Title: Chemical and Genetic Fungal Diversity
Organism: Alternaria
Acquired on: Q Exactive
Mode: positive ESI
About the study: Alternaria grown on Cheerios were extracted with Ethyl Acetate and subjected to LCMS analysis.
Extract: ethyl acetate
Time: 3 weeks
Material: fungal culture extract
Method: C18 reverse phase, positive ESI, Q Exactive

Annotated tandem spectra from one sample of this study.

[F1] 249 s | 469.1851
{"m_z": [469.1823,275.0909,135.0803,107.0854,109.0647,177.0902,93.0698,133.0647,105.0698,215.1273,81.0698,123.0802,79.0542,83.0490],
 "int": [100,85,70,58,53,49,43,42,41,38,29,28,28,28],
 "label": ["C26H29O8+ precursor","C15H15O5+","C9H11O+","C8H11+","C7H9O+","C11H13O2+","C7H9+","C9H9O+","C8H9+","C11H19O4+","C6H9+","C8H11O+","C6H7+","C5H7O+"]}
ID: Ion formula C26H29O8+; adduct and structure open. Estimated probability 0.94.

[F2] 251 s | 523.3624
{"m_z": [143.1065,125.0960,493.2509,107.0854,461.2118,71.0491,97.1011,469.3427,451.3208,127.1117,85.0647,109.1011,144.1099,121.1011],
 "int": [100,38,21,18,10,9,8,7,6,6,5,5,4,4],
 "label": ["C8H15O2+","C8H13O+","","C8H11+","","C4H7O+","C7H13+","","C30H43O3+","C8H15O+","C5H9O+","C8H13+","",""]}
ID: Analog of Cycloastragenol (CC(C)(O)C1CCC(C)(C2C(O)CC3(C)C4CC(O)C5C(C)(C)C(O)CCC56CC46CCC23C)O1); mass difference +31.9898, +O2. That gives C30H50O7 ([M+H]+). The scaffold is a hypothesis.

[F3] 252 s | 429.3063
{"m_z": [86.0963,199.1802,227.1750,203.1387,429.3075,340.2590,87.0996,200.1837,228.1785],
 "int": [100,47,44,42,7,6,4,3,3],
 "label": ["C5H12N+","C11H23N2O+","C12H23N2O2+","C9H19N2O3+","C21H41N4O5+ precursor","C18H34N3O3+","","",""]}
ID: C21H41N4O5+; most likely C21H40N4O5 as [M+H]+. No structure assigned. Estimated probability 0.99.

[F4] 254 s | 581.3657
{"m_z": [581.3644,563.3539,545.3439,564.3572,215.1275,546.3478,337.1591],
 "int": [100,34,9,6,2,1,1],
 "label": ["C30H54NaO9+ precursor","C30H52NaO8+","","","C11H19O4+","",""]}
ID: C30H54NaO9+; most likely C30H54O9 as [M+Na]+. No structure assigned. Estimated probability 0.92.

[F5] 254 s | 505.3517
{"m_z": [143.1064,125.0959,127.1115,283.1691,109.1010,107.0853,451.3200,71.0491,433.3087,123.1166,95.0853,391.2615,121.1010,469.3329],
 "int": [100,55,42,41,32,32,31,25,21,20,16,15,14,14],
 "label": ["C8H15O2+","C8H13O+","C8H15O+","","C8H13+","C8H11+","C30H43O3+","C4H7O+","C30H41O2+","C9H15+","C7H11+","C27H35O2+","",""]}
ID: C30H49O6+; most likely C30H48O6 as [M+H]+. No structure assigned. Estimated probability 0.87.

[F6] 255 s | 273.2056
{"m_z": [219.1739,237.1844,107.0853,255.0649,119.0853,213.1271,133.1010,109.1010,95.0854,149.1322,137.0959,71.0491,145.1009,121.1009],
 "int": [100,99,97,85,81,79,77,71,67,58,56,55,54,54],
 "label": ["C15H23O+","C15H25O2+","C8H11+","","C9H11+","","C10H13+","C8H13+","C7H11+","C11H17+","C9H13O+","C4H7O+","C11H13+",""]}
ID: C15H29O4+; most likely C15H28O4 as [M+H]+. No structure assigned. Estimated probability 0.92.

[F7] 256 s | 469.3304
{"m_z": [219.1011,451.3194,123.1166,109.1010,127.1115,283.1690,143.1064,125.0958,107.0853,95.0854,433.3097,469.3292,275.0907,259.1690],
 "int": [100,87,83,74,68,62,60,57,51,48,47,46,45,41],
 "label": ["C13H15O3+","C30H43O3+","C9H15+","C8H13+","C8H15O+","C19H23O2+","C8H15O2+","C8H13O+","C8H11+","C7H11+","C30H41O2+","C30H45O4+ precursor","","C17H23O2+"]}
ID: Ion formula C30H45O4+; adduct and structure open. Estimated probability 1.00.

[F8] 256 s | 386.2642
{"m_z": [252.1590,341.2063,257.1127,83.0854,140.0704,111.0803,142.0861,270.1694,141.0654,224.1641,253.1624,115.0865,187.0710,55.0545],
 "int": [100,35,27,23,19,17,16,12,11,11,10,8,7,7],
 "label": ["C14H22NO3+","C17H29N2O5+","C11H17N2O5+","C6H11+","C7H10NO2+","C7H11O+","C7H12NO2+","C14H24NO4+","C6H9N2O2+","C13H22NO2+","","C5H11N2O+","C7H11N2O4+","C4H7+"]}
ID: Ion formula C19H36N3O5+; adduct and structure open. Estimated probability 0.94.

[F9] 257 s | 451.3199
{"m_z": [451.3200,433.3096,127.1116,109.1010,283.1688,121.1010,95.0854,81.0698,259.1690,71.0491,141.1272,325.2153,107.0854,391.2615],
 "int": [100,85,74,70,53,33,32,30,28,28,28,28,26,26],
 "label": ["C30H43O3+ precursor","C30H41O2+","C8H15O+","C8H13+","C19H23O2+","","C7H11+","C6H9+","C17H23O2+","C4H7O+","C9H17O+","C22H29O2+","C8H11+","C27H35O2+"]}
ID: Ion formula C30H43O3+; adduct and structure open. Estimated probability 1.00. May be an in-source fragment of F5.

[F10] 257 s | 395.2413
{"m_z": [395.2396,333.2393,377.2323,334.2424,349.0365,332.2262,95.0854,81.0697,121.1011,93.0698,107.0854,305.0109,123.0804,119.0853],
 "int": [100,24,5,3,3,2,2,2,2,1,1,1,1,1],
 "label": ["C20H36NaO6+ precursor","C19H34NaO3+","","","","","C7H11+","C6H9+","","C7H9+","C8H11+","","C8H11O+","C9H11+"]}
ID: C20H36NaO6+; most likely C20H36O6 as [M+Na]+. No structure assigned. Estimated probability 0.96.
Ranked candidates for C20H36O6 [M+Na]+: CCC1OC(=O)CC(O)C(C)C(O)C(C)CC(C)C(=O)C(C)C(O)C1C (0.12); CCC1OC(=O)C(C)C(O)C(C)C(O)C(C)CC(C)C(=O)CC(O)C1C (0.08); 8,8a-Deoxyoleandolide, CC1CC(C)C(O)C(C)C(O)C(C)C(=O)OC(C)C(C)C(O)C(C)C1=O (0.04); something else (0.76)

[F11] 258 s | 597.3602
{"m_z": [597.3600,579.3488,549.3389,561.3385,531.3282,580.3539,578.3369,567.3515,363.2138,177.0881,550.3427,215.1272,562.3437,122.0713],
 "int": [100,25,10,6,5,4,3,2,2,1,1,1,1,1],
 "label": ["C30H54NaO10+ precursor","C30H52NaO9+","C29H50NaO8+","","","","","","C19H32NaO5+","C9H14NaO2+","","C11H19O4+","",""]}
ID: C30H54NaO10+; most likely C30H54O10 as [M+Na]+. No structure assigned. Estimated probability 0.95.

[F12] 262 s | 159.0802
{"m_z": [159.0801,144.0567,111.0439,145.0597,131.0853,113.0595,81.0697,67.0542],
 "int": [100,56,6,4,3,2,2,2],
 "label": ["C11H11O+ precursor","C10H8O+•","","","C10H11+","","",""]}
ID: C11H11O+; most likely C11H10O as [M+H]+. No structure assigned. Estimated probability 0.98.
Ranked candidates for C11H10O [M+H]+: 2-methoxynaphthalene, COc1ccc2ccccc2c1 (0.09); 1-methoxynaphthalene, COc1cccc2ccccc12 (0.08); something else (0.83)

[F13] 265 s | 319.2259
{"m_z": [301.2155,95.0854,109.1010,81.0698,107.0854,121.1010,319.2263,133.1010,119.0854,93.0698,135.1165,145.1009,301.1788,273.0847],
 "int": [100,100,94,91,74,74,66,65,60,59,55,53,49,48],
 "label": ["C20H29O2+","C7H11+","C8H13+","C6H9+","C8H11+","","C20H31O3+ precursor","C10H13+","C9H11+","C7H9+","C10H15+","C11H13+","",""]}
ID: Ion formula C20H31O3+; adduct and structure open. Estimated probability 1.00.

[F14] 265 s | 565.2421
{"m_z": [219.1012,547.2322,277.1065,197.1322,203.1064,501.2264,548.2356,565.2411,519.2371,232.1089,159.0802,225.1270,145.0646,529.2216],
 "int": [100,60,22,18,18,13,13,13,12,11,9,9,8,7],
 "label": ["C13H15O3+","C32H35O8+","C15H17O5+","C15H17+","C13H15O2+","C31H33O6+","","C32H37O9+ precursor","C31H35O7+","C14H16O3+•","C11H11O+","C16H17O+","C10H9O+","C32H33O7+"]}
ID: Tentative composition C32H37O9+. Estimated probability 0.79.

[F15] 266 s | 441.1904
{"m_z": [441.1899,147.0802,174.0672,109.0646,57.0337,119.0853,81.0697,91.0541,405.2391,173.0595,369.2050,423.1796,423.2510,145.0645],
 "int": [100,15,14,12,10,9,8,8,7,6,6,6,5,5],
 "label": ["C25H29O7+ precursor","C10H11O+","C11H10O2+•","C7H9O+","C3H5O+","C9H11+","C6H9+","C7H7+","","C11H9O2+","C23H29O4+","C25H27O6+","","C10H9O+"]}
ID: Ion formula C25H29O7+; adduct and structure open. Estimated probability 0.98.

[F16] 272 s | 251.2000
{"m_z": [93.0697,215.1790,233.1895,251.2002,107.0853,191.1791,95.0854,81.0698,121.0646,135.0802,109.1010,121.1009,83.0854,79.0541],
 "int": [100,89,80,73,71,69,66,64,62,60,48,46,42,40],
 "label": ["C7H9+","C16H23+","C16H25O+","C16H27O2+ precursor","C8H11+","C14H23+","C7H11+","C6H9+","C8H9O+","C9H11O+","C8H13+","","C6H11+","C6H7+"]}
ID: Ion formula C16H27O2+; adduct and structure open. Likely class: Fatty Acyls. Estimated probability 1.00.

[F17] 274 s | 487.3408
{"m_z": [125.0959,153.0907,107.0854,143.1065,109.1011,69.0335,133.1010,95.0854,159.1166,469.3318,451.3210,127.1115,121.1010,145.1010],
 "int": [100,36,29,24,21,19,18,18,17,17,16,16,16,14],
 "label": ["C8H13O+","C9H13O2+","C8H11+","C8H15O2+","C8H13+","C4H5O+","C10H13+","C7H11+","C12H15+","C30H45O4+","C30H43O3+","C8H15O+","","C11H13+"]}
ID: Ion formula C30H47O5+; adduct and structure open. Estimated probability 1.00.

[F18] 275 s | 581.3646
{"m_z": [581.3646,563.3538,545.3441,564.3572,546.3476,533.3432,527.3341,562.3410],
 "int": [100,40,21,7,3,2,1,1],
 "label": ["C30H54NaO9+ precursor","C30H52NaO8+","","","","C29H50NaO7+","",""]}
ID: C30H54NaO9+; most likely C30H54O9 as [M+Na]+. No structure assigned. Estimated probability 0.93.

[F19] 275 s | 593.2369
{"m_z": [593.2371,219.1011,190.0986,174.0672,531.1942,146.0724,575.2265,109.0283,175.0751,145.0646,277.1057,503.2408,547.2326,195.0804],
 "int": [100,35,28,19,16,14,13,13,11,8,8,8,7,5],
 "label": ["C33H37O10+ precursor","C13H15O3+","C12H14O2+•","C11H10O2+•","","C10H10O+•","C33H35O9+","C6H5O2+","C11H11O2+","C10H9O+","C15H17O5+","C31H35O6+","C32H35O8+","C14H11O+"]}
ID: Level 4: C33H37O10+.

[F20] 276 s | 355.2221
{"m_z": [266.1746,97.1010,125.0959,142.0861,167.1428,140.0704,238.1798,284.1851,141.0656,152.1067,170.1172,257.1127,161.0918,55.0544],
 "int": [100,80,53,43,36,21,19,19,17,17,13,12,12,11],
 "label": ["C15H24NO3+","C7H13+","C8H13O+","C7H12NO2+","C11H19O+","C7H10NO2+","C14H24NO2+","C15H26NO4+","C6H9N2O2+","C9H14NO+","C9H16NO2+","C11H17N2O5+","C6H13N2O3+","C4H7+"]}
ID: Tentative composition C18H31N2O5+. Estimated probability 0.71.

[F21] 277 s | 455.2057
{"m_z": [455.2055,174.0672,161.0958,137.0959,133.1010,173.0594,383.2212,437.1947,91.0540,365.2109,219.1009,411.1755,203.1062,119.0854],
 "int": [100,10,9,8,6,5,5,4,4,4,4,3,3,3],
 "label": ["C26H31O7+ precursor","C11H10O2+•","C11H13O+","C9H13O+","C10H13+","C11H9O2+","C24H31O4+","C26H29O6+","C7H7+","C24H29O3+","C13H15O3+","","C13H15O2+","C9H11+"]}
ID: Ion formula C26H31O7+; adduct and structure open. Estimated probability 0.98.

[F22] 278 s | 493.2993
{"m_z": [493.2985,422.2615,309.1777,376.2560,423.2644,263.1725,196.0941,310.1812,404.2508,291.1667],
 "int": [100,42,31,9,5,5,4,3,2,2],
 "label": ["C23H42N4NaO6+ precursor","C20H37N3NaO5+","C14H26N2NaO4+","C19H35N3NaO3+","","C13H24N2NaO2+","C8H15NNaO3+","","",""]}
ID: C23H42N4NaO6+; most likely C23H42N4O6 as [M+Na]+. No structure assigned. Estimated probability 0.99.

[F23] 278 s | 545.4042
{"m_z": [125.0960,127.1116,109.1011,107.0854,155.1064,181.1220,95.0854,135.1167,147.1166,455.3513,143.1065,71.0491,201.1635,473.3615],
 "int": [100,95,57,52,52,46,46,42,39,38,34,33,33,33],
 "label": ["C8H13O+","C8H15O+","C8H13+","C8H11+","C9H15O2+","C11H17O2+","C7H11+","C10H15+","C11H15+","C30H47O3+","C8H15O2+","C4H7O+","C15H21+","C30H49O4+"]}
ID: Ion formula C30H57O8+; adduct and structure open. This ion alone may not settle the call. Estimated probability 0.91.

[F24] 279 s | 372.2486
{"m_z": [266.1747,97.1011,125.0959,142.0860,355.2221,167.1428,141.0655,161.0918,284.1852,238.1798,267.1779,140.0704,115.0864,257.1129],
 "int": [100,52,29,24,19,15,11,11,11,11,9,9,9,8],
 "label": ["C15H24NO3+","C7H13+","C8H13O+","C7H12NO2+","C18H31N2O5+","C11H19O+","C6H9N2O2+","C6H13N2O3+","C15H26NO4+","C14H24NO2+","","C7H10NO2+","C5H11N2O+","C11H17N2O5+"]}
ID: C18H34N3O5+; most likely C18H30N2O5 as [M+NH4]+. No structure assigned. Estimated probability 0.81.

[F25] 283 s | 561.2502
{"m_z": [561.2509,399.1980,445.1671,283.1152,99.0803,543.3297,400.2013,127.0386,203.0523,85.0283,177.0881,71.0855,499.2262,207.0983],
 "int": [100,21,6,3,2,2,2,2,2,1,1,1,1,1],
 "label": ["C24H42NaO13+ precursor","C18H32NaO8+","C18H30NaO11+","C12H20NaO6+","C6H11O+","","","C6H7O3+","C6H12NaO6+","C4H5O2+","C9H14NaO2+","C5H11+","","C10H16NaO3+"]}
ID: C24H42NaO13+; most likely C24H42O13 as [M+Na]+. No structure assigned. Estimated probability 0.98.
Ranked candidates for C24H42O13 [M+Na]+: CCC(C)CC(=O)OC1C(CO)OC(OC2(CO)OC(CO)C(O)C2O)C(OC(=O)CC(C)CC)C1O (0.09); CCCCCC(=O)OC(C(=O)CCCCC)C1(OC2OC(CO)C(O)C(O)C2O)OC(CO)C(O)C1O (0.04); something else (0.87)

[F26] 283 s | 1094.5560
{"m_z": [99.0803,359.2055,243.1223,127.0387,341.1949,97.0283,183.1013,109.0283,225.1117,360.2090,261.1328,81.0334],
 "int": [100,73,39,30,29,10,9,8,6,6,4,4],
 "label": ["C6H11O+","C18H31O7+","C12H19O5+","C6H7O3+","C18H29O6+","C5H5O2+","C10H15O3+","C6H5O2+","C12H17O4+","","",""]}
ID: C48H88NO26+; most likely C24H42O13 as [2M+NH4]+. No structure assigned. This ion alone may not settle the call. Estimated probability 0.91.

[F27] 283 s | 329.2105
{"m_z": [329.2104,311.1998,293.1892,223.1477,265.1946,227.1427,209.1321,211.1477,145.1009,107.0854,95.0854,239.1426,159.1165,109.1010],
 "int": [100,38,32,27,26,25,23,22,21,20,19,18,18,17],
 "label": ["C21H29O3+ precursor","C21H27O2+","C21H25O+","C17H19+","C20H25+","C16H19O+","C16H17+","C16H19+","C11H13+","C8H11+","C7H11+","","C12H15+",""]}
ID: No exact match. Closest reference: 5,9-dimethyltetracyclo[11.2.1.0,.0,]hexadecane-5,14-dicarboxylic acid, CC1(C(=O)O)CCCC2(C)C3CCC4CC3(CCC12)CC4C(=O)O ([M+H-H2O]+ 317.2111), shifted by +12.0000 (+C). Ion formula C21H29O3+. The scaffold is a hypothesis.

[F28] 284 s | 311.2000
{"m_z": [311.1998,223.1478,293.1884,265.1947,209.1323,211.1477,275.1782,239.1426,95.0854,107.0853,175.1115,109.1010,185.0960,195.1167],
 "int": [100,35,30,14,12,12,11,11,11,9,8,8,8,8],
 "label": ["C21H27O2+ precursor","C17H19+","","C20H25+","C16H17+","C16H19+","C21H23+","C17H19O+","C7H11+","C8H11+","C12H15O+","C8H13+","C13H13O+","C15H15+"]}
ID: Ion formula C21H27O2+; adduct and structure open. Estimated probability 1.00. May be an in-source fragment of F27.

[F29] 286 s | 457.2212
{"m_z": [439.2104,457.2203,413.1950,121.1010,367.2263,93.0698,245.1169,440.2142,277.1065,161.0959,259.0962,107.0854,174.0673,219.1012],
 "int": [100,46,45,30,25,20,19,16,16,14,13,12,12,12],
 "label": ["C26H31O6+","C26H33O7+ precursor","C24H29O6+","","C24H31O3+","C7H9+","C15H17O3+","","C15H17O5+","C11H13O+","C15H15O4+","C8H11+","C11H10O2+•","C13H15O3+"]}
ID: Tentative composition C26H33O7+. Estimated probability 0.83.

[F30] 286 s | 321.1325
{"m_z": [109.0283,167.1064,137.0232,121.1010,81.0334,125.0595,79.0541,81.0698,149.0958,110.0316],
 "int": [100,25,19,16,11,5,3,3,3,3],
 "label": ["C6H5O2+","C10H15O2+","C7H5O3+","","C5H5O+","C7H9O2+","","","",""]}
ID: Ion formula C17H21O6+; adduct and structure open. Estimated probability 0.98.

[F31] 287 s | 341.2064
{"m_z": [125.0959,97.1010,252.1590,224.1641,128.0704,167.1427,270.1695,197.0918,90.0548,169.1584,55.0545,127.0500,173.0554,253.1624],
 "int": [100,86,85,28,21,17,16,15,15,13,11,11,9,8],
 "label": ["C8H13O+","C7H13+","C14H22NO3+","C13H22NO2+","C6H10NO2+","C11H19O+","C14H24NO4+","C9H13N2O3+","C3H8NO2+","C11H21O+","C4H7+","C5H7N2O2+","C6H9N2O4+",""]}
ID: Tentative composition C17H29N2O5+. Estimated probability 0.81.

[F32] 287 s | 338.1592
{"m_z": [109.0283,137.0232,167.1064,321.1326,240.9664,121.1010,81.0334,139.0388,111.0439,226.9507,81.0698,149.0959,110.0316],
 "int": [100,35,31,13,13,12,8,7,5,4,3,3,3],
 "label": ["C6H5O2+","C7H5O3+","C10H15O2+","C17H21O6+","","","C5H5O+","C7H7O3+","C6H7O2+","","","",""]}
ID: C17H24NO6+; most likely C17H20O6 as [M+NH4]+. No structure assigned. Estimated probability 0.99.

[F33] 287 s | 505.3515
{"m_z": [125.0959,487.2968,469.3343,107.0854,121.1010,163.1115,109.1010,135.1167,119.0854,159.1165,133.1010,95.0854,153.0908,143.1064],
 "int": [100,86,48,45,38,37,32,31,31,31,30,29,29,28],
 "label": ["C8H13O+","","","C8H11+","","C11H15O+","C8H13+","C10H15+","C9H11+","C12H15+","C10H13+","C7H11+","C9H13O2+","C8H15O2+"]}
ID: Ion formula C30H49O6+; adduct and structure open. Estimated probability 1.00.
